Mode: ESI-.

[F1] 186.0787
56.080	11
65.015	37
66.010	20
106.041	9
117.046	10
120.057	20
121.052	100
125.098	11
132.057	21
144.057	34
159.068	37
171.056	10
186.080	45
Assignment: C9H8N5-; most likely C9H9N5 as [M-H]-. No structure assigned. (p = 0.94). tR 1.5 min. Collision energy 77.
Annotated peaks: 186.080 precursor; 159.068 C8H7N4-; 144.057 C8H6N3-; 132.057 C7H6N3-; 121.052 C5H5N4-; 120.057 C6H6N3-; 117.046 C7H5N2-; 106.041 C5H4N3-; 65.015 C3HN2-

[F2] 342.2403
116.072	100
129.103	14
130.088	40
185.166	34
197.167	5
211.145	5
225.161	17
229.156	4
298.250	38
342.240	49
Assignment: The ion is C17H32N3O4-. (p = 1.00). tR 2.0 min. Collision energy 77.
Annotated peaks: 342.240 precursor; 298.250 C16H32N3O2-; 229.156 C11H21N2O3-; 225.161 C12H21N2O2-; 211.145 C11H19N2O2-; 185.166 C10H21N2O-; 130.088 C6H12NO2-; 129.103 C6H13N2O-; 116.072 C5H10NO2-

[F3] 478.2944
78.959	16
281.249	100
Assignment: lysophosphatidylethanolamine; LPE 18:1; C23H46NO7P; [M-H]-. The chain is known only by its carbons and double bonds. tR 1.6 min. Collision energy 77.
Annotated peaks: 281.249 C18H33O2-; 78.959 O3P-

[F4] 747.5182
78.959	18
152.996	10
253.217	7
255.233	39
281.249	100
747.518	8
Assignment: [M-H]- of PG 16:0_18:1, C40H77O10P (rule-based lipid annotation). Double-bond positions are not determined. tR 1.6 min. Collision energy 77.
Annotated peaks: 747.518 precursor; 281.249 C18H33O2-; 255.233 C16H31O2-; 253.217 C16H29O2-; 152.996 C3H6O5P-; 78.959 O3P-

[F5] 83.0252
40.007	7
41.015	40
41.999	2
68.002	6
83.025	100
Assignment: C3H3N2O-; most likely C3H4N2O as [M-H]-. No structure assigned. (p = 0.99). tR 1.5 min. Collision energy 77.
Candidates for C3H4N2O [M-H]-, with the chance of each: N-cyanoacetamide, CC(=O)NC#N: 0.43; none of these: 0.57
Annotated peaks: 83.025 precursor; 68.002 C2N2O-•; 41.999 CNO-

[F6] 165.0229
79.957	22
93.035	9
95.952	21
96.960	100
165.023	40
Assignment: The ion is C5H9O4S-. Class: Organic sulfuric acids and derivatives. (p = 1.00). tR 1.6 min. Collision energy 77.
Annotated peaks: 165.023 precursor; 96.960 HO4S-

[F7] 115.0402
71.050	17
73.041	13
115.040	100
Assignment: C5H7O3-; most likely C5H8O3 as [M-H]-. No structure assigned. (p = 0.97). tR 2.2 min. Collision energy 77.
Candidates for C5H8O3 [M-H]-, with the chance of each: 3-Oxopentanoic acid, CCC(=O)CC(=O)O: 0.27; Levulinic acid, CC(=O)CCC(=O)O: 0.08; 5-oxopentanoate, O=CCCCC(=O)O: 0.08; 2-Hydroxy-3-methylbut-2-enoic acid, CC(C)=C(O)C(=O)O: 0.06; none of these: 0.51
Annotated peaks: 115.040 precursor; 71.050 C4H7O-

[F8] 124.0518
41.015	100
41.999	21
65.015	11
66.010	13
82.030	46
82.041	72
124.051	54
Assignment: The ion is C5H6N3O-. (p = 1.00). tR 1.5 min. Collision energy 77.
Annotated peaks: 124.051 precursor; 82.041 C3H4N3-; 82.030 C4H4NO-; 65.015 C3HN2-; 41.999 CNO-

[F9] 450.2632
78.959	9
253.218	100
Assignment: Level 3: LPE 16:1 | C21H42NO7P | [M-H]-. tR 1.6 min. Collision energy 77.
Annotated peaks: 253.218 C16H29O2-; 78.959 O3P-

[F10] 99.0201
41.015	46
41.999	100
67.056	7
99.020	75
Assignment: The ion is C3H3N2O2-. (p = 1.00). tR 1.5 min. Collision energy 77.
Candidates for C3H4N2O2 [M-H]-, with the chance of each: Hydantoin, O=C1CNC(=O)N1: 0.37; 6-oxa-1,4-diazabicyclo[3.1.0]hex-2-en-5-ol, OC12NC=CN1O2: 0.05; none of these: 0.58
Annotated peaks: 99.020 precursor; 41.999 CNO-

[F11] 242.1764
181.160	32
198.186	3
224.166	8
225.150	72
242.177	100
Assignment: C13H24NO3-; most likely C13H25NO3 as [M-H]-. No structure assigned. Class: Fatty Acyls. (p = 1.00). tR 1.6 min. Collision energy 77.
Candidates for C13H25NO3 [M-H]-, with the chance of each: 13-amino-13-oxotridecanoic acid, NC(=O)CCCCCCCCCCCC(=O)O (in silico): 0.17; none of these: 0.83
Annotated peaks: 242.177 precursor; 225.150 C13H21O3-; 224.166 C13H22NO2-; 198.186 C12H24NO-; 181.160 C12H21O-

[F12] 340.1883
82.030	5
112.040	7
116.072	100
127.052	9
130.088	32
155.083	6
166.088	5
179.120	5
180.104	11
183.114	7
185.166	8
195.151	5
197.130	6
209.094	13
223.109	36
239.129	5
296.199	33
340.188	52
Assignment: The ion is C16H26N3O5-. (p = 0.99). tR 2.0 min. Collision energy 77.
Annotated peaks: 340.188 precursor; 239.129 C13H19O4-; 223.109 C11H15N2O3-; 209.094 C10H13N2O3-; 197.130 C10H17N2O2-; 195.151 C11H19N2O-; 185.166 C10H21N2O-; 183.114 C9H15N2O2-; 180.104 C10H14NO2-; 179.120 C10H15N2O-; 166.088 C9H12NO2-; 155.083 C7H11N2O2-; 130.088 C6H12NO2-; 127.052 C5H7N2O2-; 116.072 C5H10NO2-; 112.040 C5H6NO2-; 82.030 C4H4NO-

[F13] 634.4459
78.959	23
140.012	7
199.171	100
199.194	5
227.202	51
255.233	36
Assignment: PE 28:0, C33H66NO8P, [M-H]-; phosphatidylethanolamine by its class-specific fragments. Sum composition; the individual chains are not resolved. tR 1.6 min. Collision energy 77.
Annotated peaks: 255.233 C16H31O2-; 227.202 C14H27O2-; 199.171 C12H23O2-; 140.012 C2H7NO4P-; 78.959 O3P-

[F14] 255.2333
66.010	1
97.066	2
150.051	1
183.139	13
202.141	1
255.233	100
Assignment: The ion is C16H31O2-. Possibly formed in the source. (p = 1.00). tR 1.5 min. Collision energy 77.
Annotated peaks: 255.233 precursor; 183.139 C11H19O2-; 97.066 C6H9O-

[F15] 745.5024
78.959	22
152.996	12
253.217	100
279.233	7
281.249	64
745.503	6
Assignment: Head-group and chain ions give phosphatidylglycerol (or its isomer BMP): PG 16:1_18:1, C40H75O10P, [M-H]-. tR 1.6 min. Collision energy 77.
Annotated peaks: 745.503 precursor; 281.249 C18H33O2-; 279.233 C18H31O2-; 253.217 C16H29O2-; 152.996 C3H6O5P-; 78.959 O3P-

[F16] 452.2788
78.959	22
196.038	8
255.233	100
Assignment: LPE 16:0, C21H44NO7P, [M-H]-; lysophosphatidylethanolamine by its class-specific fragments. The spectrum gives chain length, not branching or attachment site. tR 1.7 min. Collision energy 77.
Annotated peaks: 255.233 C16H31O2-; 196.038 C5H11NO5P-; 78.959 O3P-

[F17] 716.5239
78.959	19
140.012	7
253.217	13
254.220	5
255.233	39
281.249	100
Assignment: Head-group and chain ions give phosphatidylethanolamine: PE 16:0_18:1, C39H76NO8P, [M-H]-. tR 2.2 min. Collision energy 77.
Annotated peaks: 281.249 C18H33O2-; 255.233 C16H31O2-; 253.217 C16H29O2-; 140.012 C2H7NO4P-; 78.959 O3P-

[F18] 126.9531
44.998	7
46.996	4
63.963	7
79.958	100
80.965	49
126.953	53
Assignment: CH3O3S2-; most likely CH4O3S2 as [M-H]-. No structure assigned. (p = 0.99). tR 2.2 min. Collision energy 77.
Candidates for CH4O3S2 [M-H]-, with the chance of each: sulfanylmethanesulfonic acid, O=S(=O)(O)CS: 0.38; sulfosulfanylmethane, CSS(=O)(=O)O: 0.37; none of these: 0.25
Annotated peaks: 126.953 precursor; 80.965 HO3S-; 46.996 CH3S-; 44.998 CHO2-

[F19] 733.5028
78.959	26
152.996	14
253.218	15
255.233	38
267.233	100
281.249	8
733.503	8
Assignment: phosphatidylglycerol (or its isomer BMP); PG 16:0_17:1; C39H75O10P; [M-H]-. Double-bond positions are not determined. tR 1.5 min. Collision energy 77.
Annotated peaks: 733.503 precursor; 281.249 C18H33O2-; 267.233 C17H31O2-; 255.233 C16H31O2-; 253.218 C16H29O2-; 152.996 C3H6O5P-; 78.959 O3P-

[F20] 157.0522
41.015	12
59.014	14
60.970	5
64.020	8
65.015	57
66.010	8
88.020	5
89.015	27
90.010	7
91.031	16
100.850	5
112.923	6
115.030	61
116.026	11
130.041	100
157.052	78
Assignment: C8H5N4-; most likely C8H6N4 as [M-H]-. No structure assigned. (p = 0.96). tR 1.5 min. Collision energy 77.
Candidates for C8H6N4 [M-H]-, with the chance of each: [3-(cyanoamino)phenyl]cyanamide, N#CNc1cccc(NC#N)c1: 0.34; 1H-benzimidazol-2-ylcyanamide, N#CNc1nc2ccccc2[nH]1: 0.11; 2-amino-3H-benzimidazole-5-carbonitrile, N#Cc1ccc2nc(N)[nH]c2c1: 0.04; [2-(cyanoamino)phenyl]cyanamide, N#CNc1ccccc1NC#N: 0.04; none of these: 0.47
Annotated peaks: 157.052 precursor; 130.041 C7H4N3-; 91.031 C5H3N2-; 90.010 C4N3-; 65.015 C3HN2-; 64.020 C4H2N-

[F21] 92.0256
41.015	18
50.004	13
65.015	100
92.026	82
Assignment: C4H2N3-; most likely C4H3N3 as [M-H]-. No structure assigned. (p = 0.99). tR 1.5 min. Collision energy 77.
Annotated peaks: 92.026 precursor; 65.015 C3HN2-; 50.004 C3N-

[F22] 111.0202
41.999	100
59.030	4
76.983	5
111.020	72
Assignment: The ion is C4H3N2O2-. (p = 1.00). tR 2.3 min. Collision energy 77.
Annotated peaks: 111.020 precursor; 41.999 CNO-

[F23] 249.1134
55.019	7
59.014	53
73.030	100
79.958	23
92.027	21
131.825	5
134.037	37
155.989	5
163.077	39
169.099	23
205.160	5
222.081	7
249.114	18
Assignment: C14H17O4-; most likely C14H18O4 as [M-H]-. No structure assigned. (p = 0.98). tR 1.5 min. Collision energy 77.
Candidates for C14H18O4 [M-H]-, with the chance of each: CCOc1ccc(C(=O)CCC(C)C(=O)O)cc1 (in silico): 0.13; none of these: 0.87
Annotated peaks: 249.114 precursor; 163.077 C10H11O2-; 134.037 C8H6O2-•; 92.027 C6H4O-•; 73.030 C3H5O2-; 59.014 C2H3O2-; 55.019 C3H3O-

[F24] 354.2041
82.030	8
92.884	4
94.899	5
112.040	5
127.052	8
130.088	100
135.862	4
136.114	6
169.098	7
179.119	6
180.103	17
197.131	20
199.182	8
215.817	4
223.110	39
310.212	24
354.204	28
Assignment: The ion is C17H28N3O5-. (p = 1.00). tR 2.1 min. Collision energy 77.
Annotated peaks: 354.204 precursor; 223.110 C11H15N2O3-; 199.182 C11H23N2O-; 180.103 C10H14NO2-; 179.119 C10H15N2O-; 169.098 C8H13N2O2-; 136.114 C9H14N-; 130.088 C6H12NO2-; 127.052 C5H7N2O2-; 112.040 C5H6NO2-; 82.030 C4H4NO-

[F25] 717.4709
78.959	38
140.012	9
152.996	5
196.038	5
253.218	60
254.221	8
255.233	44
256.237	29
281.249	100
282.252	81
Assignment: C38H70O10P-; most likely C38H71O10P as [M-H]-. No structure assigned. Class: Glycerophospholipids. (p = 0.97). tR 1.6 min. Collision energy 77.
Annotated peaks: 281.249 C18H33O2-; 255.233 C16H31O2-; 253.218 C16H29O2-; 152.996 C3H6O5P-; 78.959 O3P-

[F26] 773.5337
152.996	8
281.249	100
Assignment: [M-H]- of PG 18:1_18:1, C42H79O10P (rule-based lipid annotation). tR 1.5 min. Collision energy 77.
Annotated peaks: 281.249 C18H33O2-; 152.996 C3H6O5P-

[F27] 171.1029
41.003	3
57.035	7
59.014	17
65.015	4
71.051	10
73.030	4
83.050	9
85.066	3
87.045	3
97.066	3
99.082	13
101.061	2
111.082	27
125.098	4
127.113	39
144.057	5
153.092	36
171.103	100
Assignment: The ion is C9H15O3-. (p = 1.00). tR 1.6 min. Collision energy 77.
Annotated peaks: 171.103 precursor; 153.092 C9H13O2-; 127.113 C8H15O-; 125.098 C8H13O-; 111.082 C7H11O-; 101.061 C5H9O2-; 99.082 C6H11O-; 97.066 C6H9O-; 87.045 C4H7O2-; 85.066 C5H9O-; 83.050 C5H7O-; 73.030 C3H5O2-; 71.051 C4H7O-; 59.014 C2H3O2-; 57.035 C3H5O-; 41.003 C2HO-

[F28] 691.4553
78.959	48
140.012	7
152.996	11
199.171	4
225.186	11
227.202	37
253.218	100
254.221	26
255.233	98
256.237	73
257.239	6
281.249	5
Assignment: PG 14:0_16:1, C36H69O10P, [M-H]-; phosphatidylglycerol (or its isomer BMP) by its class-specific fragments. Chain lengths come from the fragments; sn-positions and double-bond positions are open. tR 1.6 min. Collision energy 77.
Annotated peaks: 281.249 C18H33O2-; 255.233 C16H31O2-; 253.218 C16H29O2-; 227.202 C14H27O2-; 225.186 C14H25O2-; 199.171 C12H23O2-; 152.996 C3H6O5P-; 78.959 O3P-

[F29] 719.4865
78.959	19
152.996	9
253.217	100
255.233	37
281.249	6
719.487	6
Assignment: Level 3: PG 16:0_16:1 | C38H73O10P | [M-H]-. Double-bond positions are not determined. tR 1.6 min. Collision energy 77.
Annotated peaks: 719.487 precursor; 281.249 C18H33O2-; 255.233 C16H31O2-; 253.217 C16H29O2-; 152.996 C3H6O5P-; 78.959 O3P-

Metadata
Sample origin: Escherichia coli
Instrument: Thermo Orbitrap Exploris 240
Dose: 4x MIC
Strain: clinical isolate
Material: bacterial cell pellet
Time: 0 h
Project: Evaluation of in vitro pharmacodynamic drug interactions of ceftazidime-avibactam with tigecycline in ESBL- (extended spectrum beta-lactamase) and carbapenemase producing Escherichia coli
